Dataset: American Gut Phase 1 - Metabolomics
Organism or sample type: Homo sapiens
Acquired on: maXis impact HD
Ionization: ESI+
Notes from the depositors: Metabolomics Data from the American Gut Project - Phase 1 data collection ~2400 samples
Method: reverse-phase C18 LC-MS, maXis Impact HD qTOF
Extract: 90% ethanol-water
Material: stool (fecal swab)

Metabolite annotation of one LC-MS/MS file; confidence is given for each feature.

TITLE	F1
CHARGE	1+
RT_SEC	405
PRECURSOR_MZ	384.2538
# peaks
m/z=81.070; rel=13; ion=C6H9+
m/z=86.097; rel=63; ion=C5H12N+
m/z=95.084; rel=7
m/z=123.044; rel=12; ion=C7H7O2+
m/z=131.050; rel=51; ion=C9H7O+
m/z=132.051; rel=8
m/z=133.066; rel=13
m/z=135.044; rel=367; ion=C8H7O2+
m/z=135.119; rel=8
m/z=136.047; rel=28
m/z=149.061; rel=15; ion=C9H9O2+
m/z=157.065; rel=8
m/z=161.061; rel=30
m/z=161.134; rel=8
m/z=173.060; rel=14; ion=C11H9O2+
m/z=175.076; rel=16; ion=C11H11O2+
m/z=187.075; rel=22; ion=C12H11O2+
m/z=239.144; rel=8
m/z=283.170; rel=67; ion=C19H23O2+
m/z=311.164; rel=28; ion=C20H23O3+
m/z=312.165; rel=8
m/z=384.253; rel=999; ion=precursor
Assignment: Formula C24H33NO3, ion [M+H]+. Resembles guineensine (CC(C)CNC(=O)C=CC=CCCCCCCC=Cc1ccc2c(c1)OCO2) but not peak for peak; possibly an isomer. Chain isomers are possible.

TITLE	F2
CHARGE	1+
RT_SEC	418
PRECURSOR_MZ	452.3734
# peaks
m/z=154.123; rel=999; ion=C9H16NO+
m/z=155.126; rel=101
m/z=172.133; rel=25
m/z=434.363; rel=118; ion=C27H48NO3+
m/z=452.374; rel=476; ion=precursor
Assignment: The ion is C27H50NO4+. Estimated probability 1.00.

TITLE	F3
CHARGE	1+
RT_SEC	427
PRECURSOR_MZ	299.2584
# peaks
m/z=83.085; rel=83; ion=C6H11+
m/z=85.101; rel=129; ion=C6H13+
m/z=95.085; rel=80; ion=C7H11+
m/z=97.101; rel=158; ion=C7H13+
m/z=99.078; rel=135
m/z=107.087; rel=96
m/z=109.101; rel=171; ion=C8H13+
m/z=113.097; rel=137; ion=C7H13O+
m/z=123.117; rel=122; ion=C9H15+
m/z=125.133; rel=96; ion=C9H17+
m/z=126.137; rel=129
m/z=127.111; rel=78; ion=C8H15O+
m/z=169.127; rel=78
m/z=179.183; rel=85
m/z=217.193; rel=163
m/z=225.224; rel=91
m/z=235.209; rel=75
m/z=253.216; rel=179; ion=C16H29O2+
m/z=254.215; rel=98
m/z=271.227; rel=999; ion=C16H31O3+
m/z=272.228; rel=435
m/z=283.329; rel=101
Assignment: The ion is C18H35O3+. Estimated probability 0.98.

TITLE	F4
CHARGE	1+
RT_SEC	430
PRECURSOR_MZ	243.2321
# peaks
m/z=83.046; rel=34
m/z=83.085; rel=108; ion=C6H11+
m/z=85.102; rel=355; ion=C6H13+
m/z=87.078; rel=49
m/z=95.084; rel=140
m/z=97.065; rel=35; ion=C6H9O+
m/z=103.075; rel=156; ion=C5H11O2+
m/z=111.117; rel=55; ion=C8H15+
m/z=115.075; rel=46; ion=C6H11O2+
m/z=123.119; rel=40
m/z=126.100; rel=35
m/z=129.093; rel=49
m/z=131.109; rel=44
m/z=135.122; rel=34
m/z=181.195; rel=51; ion=C13H25+
m/z=191.182; rel=39
m/z=199.152; rel=62
m/z=214.125; rel=39
m/z=226.193; rel=39
m/z=236.282; rel=46
m/z=241.307; rel=57
m/z=243.233; rel=999; ion=precursor
Assignment: Ion C15H31O2+, likely [M+H]+ of C15H30O2; structure open. Estimated probability 0.91.
Ranked candidates for C15H30O2 [M+H]+: Methyl tetradecanoate, CCCCCCCCCCCCCC(=O)OC, p=0.47 | not listed, p=0.53

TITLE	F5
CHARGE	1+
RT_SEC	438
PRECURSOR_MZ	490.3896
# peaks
m/z=85.101; rel=61; ion=C6H13+
m/z=89.060; rel=53
m/z=109.101; rel=60; ion=C8H13+
m/z=134.062; rel=95
m/z=171.139; rel=92; ion=C10H19O2+
m/z=178.085; rel=48
m/z=188.103; rel=57
m/z=199.128; rel=55
m/z=206.077; rel=67
m/z=209.117; rel=55; ion=C12H17O3+
m/z=229.140; rel=60
m/z=239.236; rel=95
m/z=255.240; rel=55
m/z=283.263; rel=777; ion=C18H35O2+
m/z=284.188; rel=49
m/z=284.264; rel=128
m/z=303.234; rel=59
m/z=362.215; rel=76
m/z=400.354; rel=62
m/z=474.350; rel=47
m/z=488.338; rel=59
m/z=490.389; rel=999; ion=precursor
Assignment: The ion is C30H52NO4+. Estimated probability 0.90.
